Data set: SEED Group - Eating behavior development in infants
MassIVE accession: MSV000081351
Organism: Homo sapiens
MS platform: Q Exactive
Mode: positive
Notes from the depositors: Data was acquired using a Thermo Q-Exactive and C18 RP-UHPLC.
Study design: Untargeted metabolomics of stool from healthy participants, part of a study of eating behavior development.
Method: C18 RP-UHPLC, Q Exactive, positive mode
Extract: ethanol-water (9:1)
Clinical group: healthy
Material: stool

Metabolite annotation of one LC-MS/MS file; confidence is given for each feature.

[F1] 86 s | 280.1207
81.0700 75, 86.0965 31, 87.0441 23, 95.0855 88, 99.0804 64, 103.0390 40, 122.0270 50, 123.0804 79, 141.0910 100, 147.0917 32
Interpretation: Likely formula C11H21NO5S ([M+H]+, ion C11H22NO5S+). (p = 0.71).
Structure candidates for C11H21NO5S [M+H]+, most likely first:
CCCC(O)CC(CC(=O)O)SCC(N)C(=O)O (in silico), p=0.08
CCCCC(O)C(CC(=O)O)SCC(N)C(=O)O (in silico), p=0.03
none of these, p=0.89
Annotated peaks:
81.0700 C6H9+ (loss of C5H13NO5S)
86.0965 C5H12N+ (loss of C6H10O5S)
87.0441 C4H7O2+ (loss of C7H15NO3S)
95.0855 C7H11+ (loss of C4H11NO5S)
99.0804 C6H11O+ (loss of C5H11NO4S)
103.0390 C4H7O3+ (loss of C7H15NO2S)
122.0270 C3H8NO2S+ (loss of C8H14O3)
123.0804 C8H11O+ (loss of C3H11NO4S)
141.0910 C8H13O2+ (loss of C3H9NO3S)

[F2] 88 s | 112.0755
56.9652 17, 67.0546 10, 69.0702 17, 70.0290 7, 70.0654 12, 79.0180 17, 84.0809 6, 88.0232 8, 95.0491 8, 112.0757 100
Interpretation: Ion formula C6H10NO+; adduct and structure open. (p = 1.00).
Annotated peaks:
67.0546 C5H7+ (loss of CH3NO)
69.0702 C5H9+ (loss of HNCO)
70.0290 C3H4NO+ (loss of C3H6)
70.0654 C4H8N+ (loss of C2H2O)
84.0809 C5H10N+ (loss of CO)
95.0491 C6H7O+ (loss of NH3)
112.0757 C6H10NO+ precursor

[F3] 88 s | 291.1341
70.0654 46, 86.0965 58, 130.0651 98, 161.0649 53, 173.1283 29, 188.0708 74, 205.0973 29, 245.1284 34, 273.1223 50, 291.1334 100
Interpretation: Likely formula C15H18N2O4 ([M+H]+, ion C15H19N2O4+). (p = 0.95).
Annotated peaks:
70.0654 C4H8N+
86.0965 C5H12N+
130.0651 C9H8N+ (loss of C6H11NO4)
188.0708 C11H10NO2+ (loss of C4H9NO2)
205.0973 C11H13N2O2+ (loss of C4H6O2)
245.1284 C14H17N2O2+ (loss of CH2O2)
273.1223 C15H17N2O3+ (loss of H2O)
291.1334 C15H19N2O4+ precursor

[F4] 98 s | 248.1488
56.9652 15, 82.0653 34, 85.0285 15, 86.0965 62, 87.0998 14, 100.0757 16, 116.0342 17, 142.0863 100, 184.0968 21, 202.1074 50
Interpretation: Likely formula C11H21NO5 ([M+H]+, ion C11H22NO5+). (p = 0.82).
Annotated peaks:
82.0653 C5H8N+ (loss of C6H14O5)
85.0285 C4H5O2+ (loss of C7H17NO3)
86.0965 C5H12N+ (loss of C6H10O5)
100.0757 C5H10NO+ (loss of C6H12O4)
116.0342 C4H6NO3+ (loss of C7H16O2)
142.0863 C7H12NO2+ (loss of C4H10O3)
184.0968 C9H14NO3+ (loss of C2H8O2)
202.1074 C9H16NO4+ (loss of C2H6O)

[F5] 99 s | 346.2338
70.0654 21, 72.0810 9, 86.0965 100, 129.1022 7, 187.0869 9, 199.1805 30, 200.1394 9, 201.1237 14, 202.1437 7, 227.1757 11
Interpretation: Likely formula C16H31N3O5 ([M+H]+, ion C16H32N3O5+). Likely class: Polypeptides. (p = 0.94).
Annotated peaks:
70.0654 C4H8N+
72.0810 C4H10N+
86.0965 C5H12N+
129.1022 C6H13N2O+
187.0869 C11H11N2O+ (loss of C5H21NO4)
199.1805 C11H23N2O+ (loss of C5H9NO4)
200.1394 C9H18N3O2+ (loss of C7H14O3)
201.1237 C9H17N2O3+ (loss of C7H15NO2)
202.1437 C10H20NO3+ (loss of C6H12N2O2)
227.1757 C12H23N2O2+ (loss of C4H9NO3)

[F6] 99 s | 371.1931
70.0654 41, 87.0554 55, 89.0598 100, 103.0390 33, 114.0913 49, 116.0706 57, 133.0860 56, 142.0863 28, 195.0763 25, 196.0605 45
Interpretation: Likely formula C16H26N4O6 ([M+H]+, ion C16H27N4O6+). (p = 0.99).
Structure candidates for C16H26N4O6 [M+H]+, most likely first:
CC(=O)NC(C(=O)NC(CC(N)=O)C(=O)N1CCCC1C(=O)O)C(C)C (in silico), p=0.12
none of these, p=0.88
Annotated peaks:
70.0654 C4H8N+
87.0554 C3H7N2O+
89.0598 C4H9O2+
103.0390 C4H7O3+
114.0913 C6H12NO+
116.0706 C5H10NO2+
142.0863 C7H12NO2+
195.0763 C9H11N2O3+ (loss of C7H16N2O3)
196.0605 C9H10NO4+ (loss of C7H17N3O2)

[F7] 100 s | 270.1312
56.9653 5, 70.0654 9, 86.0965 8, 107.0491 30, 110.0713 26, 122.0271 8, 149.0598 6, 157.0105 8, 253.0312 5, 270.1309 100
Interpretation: Likely formula C11H21NO5 ([M+Na]+, ion C11H21NNaO5+). This ion alone may not settle the call. (p = 0.92).
Annotated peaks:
70.0654 C4H8N+
86.0965 C5H12N+ (loss of C6H9NaO5)
107.0491 C7H7O+ (loss of C4H14NNaO4)
149.0598 C9H9O2+ (loss of C2H12NNaO3)
157.0105 C4H6NaO5+ (loss of C7H15N)
270.1309 C11H21NNaO5+ precursor

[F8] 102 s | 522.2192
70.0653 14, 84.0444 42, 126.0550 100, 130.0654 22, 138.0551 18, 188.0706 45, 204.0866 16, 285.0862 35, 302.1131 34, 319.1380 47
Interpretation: Likely formula C23H31N5O9 ([M+H]+, ion C23H32N5O9+). Likely class: Carboxylic acids and derivatives. (p = 0.97).
Structure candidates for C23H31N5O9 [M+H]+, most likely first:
CC(=O)NC1C(NC(=O)CC(N)C(=O)NC(Cc2c[nH]c3ccccc23)C(=O)O)OC(CO)C(O)C1O (in silico), p=0.20
none of these, p=0.80
Annotated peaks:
70.0653 C4H8N+
84.0444 C4H6NO+
126.0550 C6H8NO2+
130.0654 C9H8N+
138.0551 C7H8NO2+
188.0706 C11H10NO2+
204.0866 C8H14NO5+
285.0862 C15H13N2O4+
302.1131 C15H16N3O4+
319.1380 C14H23O8+
